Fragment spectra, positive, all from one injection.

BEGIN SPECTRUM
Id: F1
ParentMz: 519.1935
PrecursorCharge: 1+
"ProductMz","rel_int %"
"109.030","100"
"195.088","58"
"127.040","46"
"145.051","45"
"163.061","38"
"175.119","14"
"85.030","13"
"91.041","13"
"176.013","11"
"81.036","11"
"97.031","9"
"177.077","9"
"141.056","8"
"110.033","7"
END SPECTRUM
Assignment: Composition C19H35O16+; not identified further. Retention 14 s.
Peak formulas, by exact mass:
195.088: C7H15O6+
177.077: C7H13O5+
163.061: C6H11O5+
145.051: C6H9O4+
141.056: C7H9O3+
127.040: C6H7O3+
109.030: C6H5O2+
91.041: C3H7O3+
85.030: C4H5O2+

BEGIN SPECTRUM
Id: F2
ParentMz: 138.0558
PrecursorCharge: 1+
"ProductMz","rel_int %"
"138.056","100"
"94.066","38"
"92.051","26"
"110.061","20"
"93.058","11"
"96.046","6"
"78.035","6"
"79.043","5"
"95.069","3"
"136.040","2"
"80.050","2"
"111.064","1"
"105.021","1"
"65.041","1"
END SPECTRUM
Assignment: Composition C7H8NO2+; not identified further. Retention 16 s.
Peak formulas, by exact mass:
138.056: C7H8NO2+ precursor
110.061: C6H8NO+
96.046: C5H6NO+
94.066: C6H8N+
93.058: C6H7N+•
92.051: C6H6N+
79.043: C5H5N+•
78.035: C5H4N+

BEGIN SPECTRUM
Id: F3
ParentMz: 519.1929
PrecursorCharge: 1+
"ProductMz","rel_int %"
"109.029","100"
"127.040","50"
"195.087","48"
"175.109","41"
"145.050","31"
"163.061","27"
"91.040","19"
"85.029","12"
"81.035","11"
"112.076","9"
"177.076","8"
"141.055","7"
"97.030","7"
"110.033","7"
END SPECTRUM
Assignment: Composition C19H35O16+; not identified further. Retention 18 s.
Peak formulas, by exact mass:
195.087: C7H15O6+
177.076: C7H13O5+
163.061: C6H11O5+
145.050: C6H9O4+
141.055: C7H9O3+
127.040: C6H7O3+
109.029: C6H5O2+
97.030: C5H5O2+
91.040: C3H7O3+
85.029: C4H5O2+
81.035: C5H5O+

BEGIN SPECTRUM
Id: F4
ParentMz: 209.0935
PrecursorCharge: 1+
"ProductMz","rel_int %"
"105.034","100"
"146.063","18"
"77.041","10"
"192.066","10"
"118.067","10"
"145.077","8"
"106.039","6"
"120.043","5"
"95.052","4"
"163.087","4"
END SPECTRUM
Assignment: C10H13N2O3+; most likely C10H12N2O3 as [M+H]+. No structure assigned. Retention 31 s.
Peak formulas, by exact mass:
192.066: C10H10NO3+
145.077: C9H9N2+
118.067: C8H8N+
105.034: C7H5O+
Possible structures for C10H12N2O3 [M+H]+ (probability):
0.22 3-amino-2-benzamidopropanoic acid, NCC(NC(=O)c1ccccc1)C(=O)O
0.05 3-(Benzoylamino)-Alanine, NC(CNC(=O)c1ccccc1)C(=O)O
0.73 none of these

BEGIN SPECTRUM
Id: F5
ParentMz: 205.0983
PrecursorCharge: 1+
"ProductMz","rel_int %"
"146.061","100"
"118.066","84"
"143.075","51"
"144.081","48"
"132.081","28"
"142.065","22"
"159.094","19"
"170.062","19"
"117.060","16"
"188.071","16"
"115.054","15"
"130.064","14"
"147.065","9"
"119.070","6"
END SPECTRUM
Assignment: Putatively Tryptophan (C11H12N2O2, [M+H]+): NC(Cc1c[nH]c2ccccc12)C(=O)O. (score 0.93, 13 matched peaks). Retention 51 s.
Peak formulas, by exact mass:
188.071: C11H10NO2+
170.062: C11H8NO+
146.061: C9H8NO+
144.081: C10H10N+
143.075: C10H9N+•
132.081: C9H10N+ (piece *Cc1c[nH]c2ccccc12)
118.066: C8H8N+ (piece *c1c[nH]c2ccccc12)
115.054: C9H7+

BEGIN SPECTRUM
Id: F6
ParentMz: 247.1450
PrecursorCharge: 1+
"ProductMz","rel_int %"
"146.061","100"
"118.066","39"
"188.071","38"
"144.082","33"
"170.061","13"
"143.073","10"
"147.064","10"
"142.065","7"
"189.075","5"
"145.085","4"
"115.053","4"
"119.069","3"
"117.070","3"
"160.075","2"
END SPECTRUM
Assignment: Composition C14H19N2O2+; not identified further. Retention 72 s.
Peak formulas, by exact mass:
188.071: C11H10NO2+
170.061: C11H8NO+
146.061: C9H8NO+
144.082: C10H10N+
142.065: C10H8N+
118.066: C8H8N+

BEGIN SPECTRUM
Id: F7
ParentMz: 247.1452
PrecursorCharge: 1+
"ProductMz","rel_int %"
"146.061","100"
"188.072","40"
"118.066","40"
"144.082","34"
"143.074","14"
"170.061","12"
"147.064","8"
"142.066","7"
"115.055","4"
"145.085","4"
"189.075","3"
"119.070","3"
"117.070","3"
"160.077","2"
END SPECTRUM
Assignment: Composition C14H19N2O2+; not identified further. Class: Carboxylic acids and derivatives. Retention 73 s.
Peak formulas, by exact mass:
188.072: C11H10NO2+
170.061: C11H8NO+
146.061: C9H8NO+
144.082: C10H10N+
143.074: C10H9N+•
142.066: C10H8N+
118.066: C8H8N+

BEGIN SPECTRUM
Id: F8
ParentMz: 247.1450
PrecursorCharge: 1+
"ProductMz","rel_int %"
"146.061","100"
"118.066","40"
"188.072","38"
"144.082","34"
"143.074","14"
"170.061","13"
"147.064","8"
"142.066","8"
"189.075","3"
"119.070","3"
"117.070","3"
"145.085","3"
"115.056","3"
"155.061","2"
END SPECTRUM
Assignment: Composition C14H19N2O2+; not identified further. Retention 75 s.
Peak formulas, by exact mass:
188.072: C11H10NO2+
170.061: C11H8NO+
146.061: C9H8NO+
144.082: C10H10N+
143.074: C10H9N+•
142.066: C10H8N+
118.066: C8H8N+

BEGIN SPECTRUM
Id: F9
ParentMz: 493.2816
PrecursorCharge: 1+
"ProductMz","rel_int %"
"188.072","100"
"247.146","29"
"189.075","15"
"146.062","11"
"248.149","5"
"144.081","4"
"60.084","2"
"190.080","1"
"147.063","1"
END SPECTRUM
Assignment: Composition C28H37N4O4+; not identified further. Retention 76 s.
Peak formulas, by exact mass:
247.146: C14H19N2O2+
188.072: C11H10NO2+
146.062: C9H8NO+
Possible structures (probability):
0.30 Hypaphorine, C[N+](C)(C)C(Cc1c[nH]c2ccccc12)C(=O)O as [2M+H]+
0.20 3-(1H-indol-3-yl)-2-(propylamino)propanoic acid, CCCNC(Cc1c[nH]c2ccccc12)C(=O)O as [2M+H]+
0.08 3-(1H-indol-3-yl)-2-(propan-2-ylamino)propanoic acid, CC(C)NC(Cc1c[nH]c2ccccc12)C(=O)O as [2M+H]+
0.03 3-(1H-indol-3-yl)-3-(propan-2-ylamino)propanoic acid, CC(C)NC(CC(=O)O)c1c[nH]c2ccccc12 as [2M+H]+
0.39 none of these

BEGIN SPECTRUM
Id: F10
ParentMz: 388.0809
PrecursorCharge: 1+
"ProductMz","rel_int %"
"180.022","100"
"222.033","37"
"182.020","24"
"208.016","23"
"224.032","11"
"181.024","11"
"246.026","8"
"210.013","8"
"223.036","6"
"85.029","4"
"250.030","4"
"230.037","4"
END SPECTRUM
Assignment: C16H19ClNO8+; most likely C16H18ClNO8 as [M+H]+. No structure assigned. Retention 178 s.
Peak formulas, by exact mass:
250.030: C12H9ClNO3+
246.026: C8H8NO8+
224.032: C10H8O6+•
222.033: C11H9ClNO2+
208.016: C10H7ClNO2+
180.022: C9H7ClNO+
85.029: C4H5O2+

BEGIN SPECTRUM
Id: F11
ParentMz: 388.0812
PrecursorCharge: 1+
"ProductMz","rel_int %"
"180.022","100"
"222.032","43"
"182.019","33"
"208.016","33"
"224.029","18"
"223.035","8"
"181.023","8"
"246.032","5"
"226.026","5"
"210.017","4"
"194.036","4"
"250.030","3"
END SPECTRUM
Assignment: C16H19ClNO8+; most likely C16H18ClNO8 as [M+H]+. No structure assigned. Retention 179 s.
Peak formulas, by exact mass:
246.032: C13H9ClNO2+
224.029: C14H7ClN+
222.032: C11H9ClNO2+
180.022: C9H7ClNO+

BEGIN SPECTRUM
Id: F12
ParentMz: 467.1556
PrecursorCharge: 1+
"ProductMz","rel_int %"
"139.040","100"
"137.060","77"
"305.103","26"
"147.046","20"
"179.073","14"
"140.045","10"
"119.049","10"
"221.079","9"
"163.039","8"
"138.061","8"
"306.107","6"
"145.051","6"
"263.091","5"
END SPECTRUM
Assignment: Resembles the [M+H]+ spectrum of Catechin 3-O-glucose (OCC1OC(OC2Cc3c(O)cc(O)cc3OC2c2ccc(O)c(O)c2)C(O)C(O)C1O, m/z 453.1391); the precursor differs by +CH2. Formula C22H26O11, [M+H]+. Reads as one more CH2 (methylated form or homolog). The link is tentative. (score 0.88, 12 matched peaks). Retention 196 s.
Peak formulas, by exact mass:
305.103: C16H17O6+
179.073: C10H11O3+
163.039: C9H7O3+
147.046: C9H7O2+
145.051: C6H9O4+
139.040: C7H7O3+
137.060: C8H9O2+
119.049: C8H7O+

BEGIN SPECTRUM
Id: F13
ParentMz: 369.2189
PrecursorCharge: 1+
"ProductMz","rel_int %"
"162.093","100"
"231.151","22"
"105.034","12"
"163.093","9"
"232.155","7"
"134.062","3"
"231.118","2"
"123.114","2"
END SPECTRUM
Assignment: C22H29N2O3+; most likely C22H28N2O3 as [M+H]+. No structure assigned. Retention 204 s.
Peak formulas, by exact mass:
231.151: C14H19N2O+
162.093: C10H12NO+
105.034: C7H5O+

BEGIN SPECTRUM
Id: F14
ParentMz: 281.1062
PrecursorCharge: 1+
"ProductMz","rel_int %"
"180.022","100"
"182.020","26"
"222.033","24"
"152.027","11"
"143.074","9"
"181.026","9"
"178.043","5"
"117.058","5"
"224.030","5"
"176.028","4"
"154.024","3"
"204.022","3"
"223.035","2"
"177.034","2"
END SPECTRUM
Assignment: Composition C14H18ClN2O2+; not identified further. Class: Carboxylic acids and derivatives. Retention 208 s.
Peak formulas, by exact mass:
222.033: C11H9ClNO2+
180.022: C9H7ClNO+
178.043: C10H9ClN+
152.027: C8H7ClN+

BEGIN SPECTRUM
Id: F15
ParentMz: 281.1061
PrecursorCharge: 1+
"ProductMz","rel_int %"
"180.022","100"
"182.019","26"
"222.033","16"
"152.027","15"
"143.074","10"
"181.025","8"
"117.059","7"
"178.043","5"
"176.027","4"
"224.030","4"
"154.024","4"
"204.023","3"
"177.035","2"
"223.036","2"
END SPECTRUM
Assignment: Composition C14H18ClN2O2+; not identified further. Retention 210 s.
Peak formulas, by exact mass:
222.033: C11H9ClNO2+
180.022: C9H7ClNO+
178.043: C10H9ClN+
176.027: C10H7ClN+
152.027: C8H7ClN+
143.074: C10H9N+•

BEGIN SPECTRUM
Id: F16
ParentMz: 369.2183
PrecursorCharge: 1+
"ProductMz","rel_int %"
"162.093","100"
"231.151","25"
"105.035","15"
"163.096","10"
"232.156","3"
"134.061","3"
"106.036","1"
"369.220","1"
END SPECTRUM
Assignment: C22H29N2O3+; most likely C22H28N2O3 as [M+H]+. No structure assigned. Retention 212 s.
Peak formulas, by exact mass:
369.220: C22H29N2O3+ precursor
231.151: C14H19N2O+
162.093: C10H12NO+
105.035: C7H5O+

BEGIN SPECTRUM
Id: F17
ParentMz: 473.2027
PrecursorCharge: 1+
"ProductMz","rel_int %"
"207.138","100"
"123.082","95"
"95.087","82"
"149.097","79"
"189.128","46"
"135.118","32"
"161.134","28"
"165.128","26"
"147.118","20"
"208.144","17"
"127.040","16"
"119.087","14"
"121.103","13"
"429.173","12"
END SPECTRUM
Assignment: C22H33O11+; most likely C22H32O11 as [M+H]+. No structure assigned. Retention 220 s.
Peak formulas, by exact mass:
207.138: C13H19O2+
189.128: C13H17O+
165.128: C11H17O+
161.134: C12H17+
149.097: C10H13O+
147.118: C11H15+
135.118: C10H15+
127.040: C6H7O3+
123.082: C8H11O+
121.103: C9H13+
119.087: C9H11+
95.087: C7H11+

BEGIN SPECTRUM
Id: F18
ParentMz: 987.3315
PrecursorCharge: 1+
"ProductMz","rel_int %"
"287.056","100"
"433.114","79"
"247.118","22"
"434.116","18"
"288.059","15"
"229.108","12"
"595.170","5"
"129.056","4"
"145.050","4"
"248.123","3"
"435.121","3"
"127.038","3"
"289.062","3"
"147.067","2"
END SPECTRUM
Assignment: C44H59O25+; most likely C44H58O25 as [M+H]+. No structure assigned. Class: Flavonoids. Retention 240 s.
Peak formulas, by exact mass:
595.170: C27H31O15+
433.114: C21H21O10+
287.056: C15H11O6+
247.118: C11H19O6+
229.108: C11H17O5+

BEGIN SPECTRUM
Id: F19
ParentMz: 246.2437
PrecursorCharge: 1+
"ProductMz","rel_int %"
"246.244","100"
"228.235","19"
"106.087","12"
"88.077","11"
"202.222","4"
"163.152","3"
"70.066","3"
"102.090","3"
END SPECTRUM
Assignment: Composition C14H32NO2+; not identified further. Retention 304 s.
Peak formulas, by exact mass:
246.244: C14H32NO2+ precursor
228.235: C14H30NO+

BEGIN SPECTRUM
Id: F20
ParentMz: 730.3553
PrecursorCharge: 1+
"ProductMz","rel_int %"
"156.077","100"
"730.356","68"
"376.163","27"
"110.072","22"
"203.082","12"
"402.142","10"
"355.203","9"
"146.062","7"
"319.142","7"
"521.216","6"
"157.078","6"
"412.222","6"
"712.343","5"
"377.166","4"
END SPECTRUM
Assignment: Best formula C36H46F3N7O6 as [M+H]+; not identified further. Retention 332 s.
Peak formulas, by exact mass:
730.356: C36H47F3N7O6+ precursor
712.343: C36H45F3N7O5+
203.082: C11H11N2O2+
156.077: C6H10N3O2+

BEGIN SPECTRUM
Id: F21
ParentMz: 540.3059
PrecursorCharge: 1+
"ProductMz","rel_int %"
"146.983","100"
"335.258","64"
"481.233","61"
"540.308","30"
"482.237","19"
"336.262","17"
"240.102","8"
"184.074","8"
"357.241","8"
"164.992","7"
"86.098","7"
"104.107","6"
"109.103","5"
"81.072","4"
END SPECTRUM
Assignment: C26H48NNaO7P+; most likely C26H48NO7P as [M+Na]+. No structure assigned. Class: Glycerophospholipids. Retention 385 s.
Peak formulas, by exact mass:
540.308: C26H48NNaO7P+ precursor
481.233: C23H39NaO7P+
164.992: C2H7NaO5P+
146.983: C2H5NaO4P+
109.103: C8H13+
104.107: C5H14NO+

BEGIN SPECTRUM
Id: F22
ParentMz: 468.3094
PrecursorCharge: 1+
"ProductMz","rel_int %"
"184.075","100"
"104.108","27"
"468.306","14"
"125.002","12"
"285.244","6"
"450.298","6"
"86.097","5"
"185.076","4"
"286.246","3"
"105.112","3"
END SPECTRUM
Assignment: Fragments are those of a lysophosphatidylcholine. Mass fits LPC 14:0, C22H46NO7P, as [M+H]+. The spectrum gives chain length, not branching or attachment site. Retention 386 s.
Peak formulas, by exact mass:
285.244: C17H33O3+
184.075: C5H15NO4P+
125.002: C2H6O4P+
104.108: C5H14NO+
86.097: C5H12N+

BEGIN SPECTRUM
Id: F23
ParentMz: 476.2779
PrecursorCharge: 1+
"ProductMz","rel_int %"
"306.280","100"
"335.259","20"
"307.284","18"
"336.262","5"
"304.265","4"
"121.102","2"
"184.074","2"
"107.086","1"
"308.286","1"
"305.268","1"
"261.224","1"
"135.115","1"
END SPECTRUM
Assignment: C23H43NO7P+; most likely C23H42NO7P as [M+H]+. No structure assigned. Retention 389 s.
Peak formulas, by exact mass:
335.259: C21H35O3+
306.280: C20H36NO+
304.265: C20H34NO+

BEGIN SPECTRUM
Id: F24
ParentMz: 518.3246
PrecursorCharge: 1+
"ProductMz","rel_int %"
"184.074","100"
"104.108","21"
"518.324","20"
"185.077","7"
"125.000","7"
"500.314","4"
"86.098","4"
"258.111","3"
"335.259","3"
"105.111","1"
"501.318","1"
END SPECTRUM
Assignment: Lipid: LPC 18:3 (C26H48NO7P, [M+H]+). Double-bond position and branching are not determined. Retention 390 s.
Peak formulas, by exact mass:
518.324: C26H49NO7P+ precursor
500.314: C26H47NO6P+
184.074: C5H15NO4P+
125.000: C2H6O4P+
104.108: C5H14NO+
86.098: C5H12N+

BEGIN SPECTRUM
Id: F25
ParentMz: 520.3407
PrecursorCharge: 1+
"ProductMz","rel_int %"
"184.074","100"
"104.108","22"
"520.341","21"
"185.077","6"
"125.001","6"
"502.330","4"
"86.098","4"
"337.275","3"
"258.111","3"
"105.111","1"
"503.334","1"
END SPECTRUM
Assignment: Lipid: LPC 18:2 (C26H50NO7P, [M+H]+). Retention 410 s.
Peak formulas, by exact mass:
520.341: C26H51NO7P+ precursor
502.330: C26H49NO6P+
184.074: C5H15NO4P+
125.001: C2H6O4P+
104.108: C5H14NO+
86.098: C5H12N+

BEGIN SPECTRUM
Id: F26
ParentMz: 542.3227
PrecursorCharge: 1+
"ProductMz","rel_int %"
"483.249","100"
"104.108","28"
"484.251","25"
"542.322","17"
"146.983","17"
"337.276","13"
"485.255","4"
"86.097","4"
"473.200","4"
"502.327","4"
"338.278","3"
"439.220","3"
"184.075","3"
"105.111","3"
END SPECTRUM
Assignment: C26H50NNaO7P+; most likely C26H50NO7P as [M+Na]+. No structure assigned. Retention 410 s.
Peak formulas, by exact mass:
542.322: C26H50NNaO7P+ precursor
483.249: C23H41NaO7P+
146.983: C2H5NaO4P+
104.108: C5H14NO+

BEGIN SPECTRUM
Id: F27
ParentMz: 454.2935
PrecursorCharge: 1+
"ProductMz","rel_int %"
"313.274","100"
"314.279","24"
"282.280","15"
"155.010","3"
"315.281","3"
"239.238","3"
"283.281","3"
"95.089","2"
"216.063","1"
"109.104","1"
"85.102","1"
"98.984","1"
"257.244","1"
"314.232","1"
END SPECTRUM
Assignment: LPE 16:0, C21H44NO7P, [M+H]+; lysophosphatidylethanolamine by its class-specific fragments. Retention 416 s.
Peak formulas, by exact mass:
313.274: C19H37O3+
282.280: C18H36NO+

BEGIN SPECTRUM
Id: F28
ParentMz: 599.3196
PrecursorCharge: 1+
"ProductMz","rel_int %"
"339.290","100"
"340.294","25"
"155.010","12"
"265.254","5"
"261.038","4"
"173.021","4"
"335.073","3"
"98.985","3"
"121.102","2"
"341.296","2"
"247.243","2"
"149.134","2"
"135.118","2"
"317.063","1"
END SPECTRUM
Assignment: C27H52O12P+; most likely C27H51O12P as [M+H]+. No structure assigned. Retention 417 s.
Peak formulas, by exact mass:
339.290: C21H39O3+
265.254: C18H33O+
261.038: C6H14O9P+

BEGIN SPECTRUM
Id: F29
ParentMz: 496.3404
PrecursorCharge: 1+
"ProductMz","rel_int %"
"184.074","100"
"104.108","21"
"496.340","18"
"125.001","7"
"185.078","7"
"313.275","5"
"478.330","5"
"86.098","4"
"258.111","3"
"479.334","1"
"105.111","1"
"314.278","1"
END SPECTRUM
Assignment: Level 3: LPC 16:0 | C24H50NO7P | [M+H]+. Retention 421 s.
Peak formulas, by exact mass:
496.340: C24H51NO7P+ precursor
478.330: C24H49NO6P+
313.275: C19H37O3+
184.074: C5H15NO4P+
125.001: C2H6O4P+
104.108: C5H14NO+
86.098: C5H12N+

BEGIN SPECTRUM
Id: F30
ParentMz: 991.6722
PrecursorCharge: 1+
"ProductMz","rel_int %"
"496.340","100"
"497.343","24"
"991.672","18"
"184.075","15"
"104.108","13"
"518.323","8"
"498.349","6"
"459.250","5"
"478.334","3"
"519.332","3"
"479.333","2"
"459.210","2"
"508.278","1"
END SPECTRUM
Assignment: Composition C48H101N2O14P2+; not identified further. Retention 422 s.
Peak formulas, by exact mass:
991.672: C48H101N2O14P2+ precursor
184.075: C5H15NO4P+
104.108: C5H14NO+

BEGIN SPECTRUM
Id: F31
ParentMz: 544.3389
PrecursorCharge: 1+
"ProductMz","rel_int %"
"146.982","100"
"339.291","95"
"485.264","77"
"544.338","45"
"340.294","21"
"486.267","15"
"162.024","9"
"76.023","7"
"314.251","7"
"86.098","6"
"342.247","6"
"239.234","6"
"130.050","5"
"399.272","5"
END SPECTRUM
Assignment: C26H52NNaO7P+; most likely C26H52NO7P as [M+Na]+. No structure assigned. Retention 425 s.
Peak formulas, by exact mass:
544.338: C26H52NNaO7P+ precursor
485.264: C23H43NaO7P+
146.982: C2H5NaO4P+
130.050: C5H8NO3+
86.098: C5H12N+

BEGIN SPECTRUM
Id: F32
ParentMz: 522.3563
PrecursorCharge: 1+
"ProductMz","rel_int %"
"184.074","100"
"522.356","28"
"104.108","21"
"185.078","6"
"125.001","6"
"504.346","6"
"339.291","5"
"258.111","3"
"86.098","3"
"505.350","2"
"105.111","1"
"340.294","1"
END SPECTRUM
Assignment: Level 3: LPC 18:1 | C26H52NO7P | [M+H]+. Retention 430 s.
Peak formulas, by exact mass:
522.356: C26H53NO7P+ precursor
504.346: C26H51NO6P+
339.291: C21H39O3+
184.074: C5H15NO4P+
125.001: C2H6O4P+
104.108: C5H14NO+

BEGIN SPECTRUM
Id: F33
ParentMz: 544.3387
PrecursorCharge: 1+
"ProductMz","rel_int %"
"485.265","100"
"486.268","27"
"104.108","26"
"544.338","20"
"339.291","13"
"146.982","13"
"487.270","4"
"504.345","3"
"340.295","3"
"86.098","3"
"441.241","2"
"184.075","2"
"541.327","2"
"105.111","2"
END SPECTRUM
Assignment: C26H52NNaO7P+; most likely C26H52NO7P as [M+Na]+. No structure assigned. Retention 430 s.
Peak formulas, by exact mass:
485.265: C23H43NaO7P+
146.982: C2H5NaO4P+
104.108: C5H14NO+

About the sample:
Source given for the study: food metagenome
Acquired on: maXis
Sample: material: lentil_red
Data set: GFOP - subsets - Qemistree
Keywords: food, global foodomics
Repository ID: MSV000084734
